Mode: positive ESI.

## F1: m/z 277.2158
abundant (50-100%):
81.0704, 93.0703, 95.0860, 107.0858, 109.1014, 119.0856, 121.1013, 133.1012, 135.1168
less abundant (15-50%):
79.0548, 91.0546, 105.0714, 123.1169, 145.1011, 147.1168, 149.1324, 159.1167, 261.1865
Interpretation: No annotation. Eluted at 4.9 min.

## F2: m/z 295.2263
abundant (50-100%):
81.0704 [C6H9+], 83.0861 [C6H11+], 93.0703 [C7H9+], 95.0859 [C7H11+], 107.0858 [C8H11+], 109.1014 [C8H13+], 121.1013, 133.1011, 277.2160 [C18H29O2+ loss of H2O], 295.2268 [C18H31O3+ (precursor)]
less abundant (15-50%):
97.1015 [C7H13+], 99.0808 [C6H11O+], 111.0807 [C7H11O+], 119.0856 [C9H11+], 125.0962, 135.1168 [C10H15+], 151.1116 [C10H15O+], 279.2363
Interpretation: The ion is C18H31O3+. (p = 1.00). Eluted at 5.0 min.

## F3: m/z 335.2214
abundant (50-100%):
81.0704 [C6H9+], 95.0860 [C7H11+], 107.0858 [C8H11+], 109.1014 [C8H13+], 121.1013, 127.1118, 133.1012, 335.2216 [C20H31O4+ (precursor)]
less abundant (15-50%):
85.0653, 93.0703 [C7H9+], 105.0702 [C8H9+], 119.0857 [C9H11+], 125.0963, 135.1168 [C10H15+], 145.1011 [C11H13+], 147.1168 [C11H15+], 159.1167 [C12H15+], 173.1325 [C13H17+]
Interpretation: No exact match. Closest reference: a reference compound, C=C1CCC2C(C)(C(=O)O)CCCC2(C)C1CCC(=CCO)CO ([M+H-H2O]+ 319.2268), shifted by +15.9949 (+O). Ion formula C20H31O4+. The link is tentative. Eluted at 4.9 min.

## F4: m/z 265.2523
abundant (50-100%):
81.0704 [C6H9+], 95.0859 [C7H11+], 247.2417 [C18H31+ loss of H2O], 265.2522 [C18H33O+ (precursor)]
less abundant (15-50%):
83.0861 [C6H11+], 93.0703 [C7H9+], 97.1016 [C7H13+], 107.0858 [C8H11+], 109.1014 [C8H13+], 111.1171 [C8H15+], 121.1013, 123.1169 [C9H15+], 135.1168 [C10H15+], 149.1324 [C11H17+], 163.1479 [C12H19+], 249.1477
low abundance (0-15%):
225.1272, 248.2451
Interpretation: The ion is C18H33O+. (p = 1.00). Eluted at 5.5 min.

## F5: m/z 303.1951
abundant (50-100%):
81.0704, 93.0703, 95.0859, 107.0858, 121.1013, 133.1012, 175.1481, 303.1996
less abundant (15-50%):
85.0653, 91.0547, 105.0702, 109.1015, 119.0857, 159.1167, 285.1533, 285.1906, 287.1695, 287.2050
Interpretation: Not annotated. Eluted at 4.6 min.

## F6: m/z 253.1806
abundant (50-100%):
81.0705 [C6H9+], 95.0860 [C7H11+], 107.0859 [C8H11+], 109.1015 [C8H13+], 119.0857 [C9H11+], 121.1014, 235.1690 [C15H23O2+ loss of H2O]
less abundant (15-50%):
85.0653 [C5H9O+], 93.0704 [C7H9+], 105.0703 [C8H9+], 127.0754 [C7H11O2+], 133.1012, 135.1169 [C10H15+], 159.1168 [C12H15+ loss of C3H10O3], 175.1479 [C13H19+ loss of C2H6O3], 199.1481 [C15H19+ loss of 3 H2O], 217.1588 [C15H21O+ loss of 2 H2O], 237.0909
Interpretation: The ion is C15H25O3+. (p = 1.00). Eluted at 4.5 min.

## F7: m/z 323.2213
abundant (50-100%):
173.1324 [C13H17+], 259.2053 [C18H27O+ loss of CH2O2 + H2O]
less abundant (15-50%):
81.0704 [C6H9+], 93.0703 [C7H9+], 95.0860 [C7H11+], 105.0701 [C8H9+], 107.0858 [C8H11+], 109.1014 [C8H13+], 119.0856 [C9H11+], 121.1013, 123.0805, 133.1012, 145.1011 [C11H13+], 241.1950 [C18H25+ loss of CH6O4], 260.2086, 287.2000 [C19H27O2+ loss of 2 H2O], 305.2102 [C19H29O3+ loss of H2O], 323.2249 [C19H31O4+ (precursor)]
Interpretation: Likely formula C19H30O4 ([M+H]+, ion C19H31O4+). (p = 0.78). Eluted at 4.5 min.

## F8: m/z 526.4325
abundant (50-100%):
89.0602, 133.0859
less abundant (15-50%):
85.1017 [C6H13+], 177.1121, 327.2008 [C14H31O8+], 509.4046 [C27H57O8+ loss of NH3]
low abundance (0-15%):
87.0445 [C4H7O2+], 90.0634, 97.1016 [C7H13+], 99.1172 [C7H15+], 111.1171 [C8H15+], 117.0912 [C6H13O2+], 134.0892, 221.1378, 269.1470, 283.1750, 315.2889, 510.4081
Interpretation: Likely formula C27H56O8 ([M+NH4]+, ion C27H60NO8+). (p = 0.95). Eluted at 5.5 min.
Candidates for C27H56O8 [M+NH4]+, with the chance of each: CCCCCCCCCCCCCOCCOCCOCCOCCOCCOCCOCCO, p=19%; CCCCCCCCCCCC(C)OCCOCCOCCOCCOCCOCCOCCO (in silico), p=10%; something else, p=71%

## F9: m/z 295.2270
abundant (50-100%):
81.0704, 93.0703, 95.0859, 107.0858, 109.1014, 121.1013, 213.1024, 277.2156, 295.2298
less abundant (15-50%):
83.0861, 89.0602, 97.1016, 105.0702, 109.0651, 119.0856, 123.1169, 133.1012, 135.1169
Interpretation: No annotation. Eluted at 5.1 min.

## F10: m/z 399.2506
abundant (50-100%):
199.0729 [C6H16O5P+]
less abundant (15-50%):
83.0861 [C6H11+], 98.9845 [H4O4P+], 101.0964 [C6H13O+], 143.0103 [C2H8O5P+], 299.1614 [C12H28O6P+]
low abundance (0-15%):
89.0602, 95.0859, 109.1014, 121.0649, 124.9999 [C2H6O4P+], 165.0909, 187.1116, 200.0762, 243.0991 [C8H20O6P+], 271.1535, 300.1647, 399.2497 [C18H40O7P+ (precursor)]
Interpretation: Formula C18H39O7P, ion [M+H]+. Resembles Tri(butoxyethyl)phosphate (CCCCOCCOP(=O)(OCCOCCCC)OCCOCCCC) but not peak for peak; possibly an isomer. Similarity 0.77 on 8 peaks. Eluted at 5.3 min.

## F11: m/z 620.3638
abundant (50-100%):
125.0962, 189.1120 [C9H17O4+], 227.1275 [C12H19O4+], 415.2322 [C21H35O8+]
less abundant (15-50%):
97.1016 [C7H13+], 153.0909 [C9H13O2+], 171.1014 [C9H15O3+], 397.2218 [C21H33O7+]
low abundance (0-15%):
83.0860 [C6H11+], 107.0858 [C8H11+], 228.1310, 245.1380 [C12H21O5+], 379.2109, 398.2251, 416.2355, 549.3047 [C30H45O9+ loss of H9NO3], 567.3160 [C30H47O10+ loss of 2 H2O + NH3], 585.3262 [C30H49O11+ loss of H2O + NH3]
Interpretation: Tentative composition C30H54NO12+. Eluted at 4.9 min.

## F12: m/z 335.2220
abundant (50-100%):
109.1014 [C8H13+], 127.1118 [C8H15O+]
low abundance (0-15%):
81.0704 [C6H9+], 83.0861 [C6H11+], 85.0653 [C5H9O+], 93.0702 [C7H9+], 95.0859 [C7H11+], 105.0702 [C8H9+], 107.0858 [C8H11+], 109.0651 [C7H9O+], 119.0856 [C9H11+], 121.1013, 123.0805, 125.0962, 133.1012, 147.1167 [C11H15+], 159.1167 [C12H15+], 335.2185 [C20H31O4+ (precursor)]
Interpretation: The ion is C20H31O4+. (p = 1.00). Eluted at 4.5 min.

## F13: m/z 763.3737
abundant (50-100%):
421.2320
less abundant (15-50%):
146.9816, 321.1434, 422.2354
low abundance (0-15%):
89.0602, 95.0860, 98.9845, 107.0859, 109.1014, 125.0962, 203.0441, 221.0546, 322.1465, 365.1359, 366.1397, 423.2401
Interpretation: No annotation. Eluted at 5.4 min.

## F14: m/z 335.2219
abundant (50-100%):
127.1118 [C8H15O+], 201.1636 [C15H21+]
less abundant (15-50%):
81.0693 [C6H9+], 85.0642 [C5H9O+], 89.0591, 93.0692 [C7H9+], 95.0849 [C7H11+], 105.0702 [C8H9+], 107.0858 [C8H11+], 109.1014 [C8H13+], 119.0857 [C9H11+], 121.1013, 133.1011, 145.1011 [C11H13+], 159.1167 [C12H15+], 202.1671, 271.2050 [C19H27O+ loss of CH2O2 + H2O], 335.2217 [C20H31O4+ (precursor)]
Interpretation: Likely formula C20H30O4 ([M+H]+, ion C20H31O4+). (p = 0.90). Eluted at 4.8 min.
Candidates for C20H30O4 [M+H]+, with the chance of each: CC(C)C1(O)C=C2C(=O)CC3C(C)(C(=O)O)CCCC3(C)C2CC1, p=8%; CC1(C(=O)O)CCCC2(C)C3CC4OC(C)(C)C4(O)C=C3CCC12, p=4%; something else, p=88%

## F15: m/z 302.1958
abundant (50-100%):
81.0704 [C6H9+], 93.0703 [C7H9+], 240.2319
less abundant (15-50%):
91.0547 [C7H7+], 95.0859 [C7H11+], 99.0444 [C5H7O2+], 105.0702 [C8H9+], 107.0858 [C8H11+], 109.0651 [C7H9O+], 109.1015 [C8H13+], 117.0549 [C5H9O3+], 121.1013, 133.1012, 151.1117 [C10H15O+], 175.1480 [C13H19+], 241.2354, 285.1535, 285.1903
Interpretation: Likely formula C15H24O5 ([M+NH4]+, ion C15H28NO5+). (p = 0.97). Eluted at 4.6 min.

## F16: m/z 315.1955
abundant (50-100%):
149.0596, 187.1115 [C13H15O+], 315.1953 [C20H27O3+ (precursor)]
less abundant (15-50%):
105.0337, 188.1149
low abundance (0-15%):
81.0704, 95.0859, 131.0854 [C10H11+], 145.0647 [C10H9O+], 147.0803 [C10H11O+], 150.0629, 171.0801 [C12H11O+], 199.1114 [C14H15O+], 209.1322 [C16H17+], 213.1270 [C15H17O+], 227.1428 [C16H19O+ loss of C4H8O2], 269.1895 [C19H25O+ loss of CH2O2], 297.1848
Interpretation: Level 3: C20H26O3 | [M+H]+ | 1,4a-dimethyl-9-oxo-7-propan-2-yl-3,4,10,10a-tetrahydro-2H-phenanthrene-1-carboxylic acid or isomer | CC(C)c1ccc2c(c1)C(=O)CC1C(C)(C(=O)O)CCCC21C. Eluted at 5.1 min.

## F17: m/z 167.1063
abundant (50-100%):
84.9602, 107.0858 [C8H11+ loss of C2H4O2], 167.1065 [C10H15O2+ (precursor)]
less abundant (15-50%):
79.0548 [C6H7+ loss of C4H8O2], 81.0704 [C6H9+ loss of C4H6O2], 83.0497 [C5H7O+ loss of C5H8O], 93.0703 [C7H9+ loss of C3H6O2], 95.0496 [C6H7O+ loss of C4H8O], 95.0859 [C7H11+ loss of C3H4O2], 109.0651 [C7H9O+ loss of C3H6O], 111.0443 [C6H7O2+ loss of C4H8], 121.1013, 131.0856 [C10H11+ loss of 2 H2O], 149.0960
low abundance (0-15%):
85.0653 [C5H9O+ loss of C5H6O], 91.0547 [C7H7+ loss of C3H8O2], 105.0702 [C8H9+ loss of C2H6O2], 123.0806
Interpretation: The ion is C10H15O2+. (p = 1.00). Eluted at 4.7 min.

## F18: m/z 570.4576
abundant (50-100%):
89.0602 [C4H9O2+], 133.0860
less abundant (15-50%):
85.1017 [C6H13+], 177.1120 [C8H17O4+]
low abundance (0-15%):
87.0446 [C4H7O2+], 90.0634, 97.1016 [C7H13+], 99.1172 [C7H15+], 111.1171 [C8H15+], 113.1327 [C8H17+], 117.0912 [C6H13O2+], 134.0893, 221.1381 [C10H21O5+], 315.2891, 371.2274 [C16H35O9+], 447.3462, 553.4307 [C29H61O9+ loss of NH3], 554.4341
Interpretation: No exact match. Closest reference: Polidocanol, CCCCCCCCCCCCOCCOCCOCCOCCOCCOCCOCCOCCOCCO ([M+NH4]+ 600.4681), shifted by -30.0106 (-CH2O). So [M+NH4]+ of C29H60O9. The formula is firmer than the structure. Eluted at 5.5 min.

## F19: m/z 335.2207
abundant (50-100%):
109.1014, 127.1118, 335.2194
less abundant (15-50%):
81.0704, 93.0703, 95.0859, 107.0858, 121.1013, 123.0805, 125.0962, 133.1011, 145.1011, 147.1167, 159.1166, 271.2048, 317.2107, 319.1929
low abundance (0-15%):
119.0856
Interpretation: No confident match or formula. Eluted at 4.6 min.

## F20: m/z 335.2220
abundant (50-100%):
127.1118 [C8H15O+]
less abundant (15-50%):
85.0653 [C5H9O+], 109.1014 [C8H13+]
low abundance (0-15%):
81.0704 [C6H9+], 93.0703 [C7H9+], 95.0859 [C7H11+], 98.9845, 107.0857 [C8H11+], 119.0857 [C9H11+], 121.1013, 125.0962, 133.1012, 135.1168 [C10H15+], 159.1167 [C12H15+], 271.2052 [C19H27O+ loss of CH2O2 + H2O], 289.2156 [C19H29O2+ loss of CH2O2], 317.2111 [C20H29O3+ loss of H2O], 335.2224 [C20H31O4+ (precursor)]
Interpretation: The ion is C20H31O4+. (p = 1.00). Eluted at 4.7 min.

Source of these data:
Source given for the study: Bike
Instrument: Q Exactive
Study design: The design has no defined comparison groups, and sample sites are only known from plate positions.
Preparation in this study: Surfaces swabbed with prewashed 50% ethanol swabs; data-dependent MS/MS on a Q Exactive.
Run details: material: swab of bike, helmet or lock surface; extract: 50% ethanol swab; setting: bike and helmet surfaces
Project: Wide MS Course Human Habitat Group 1
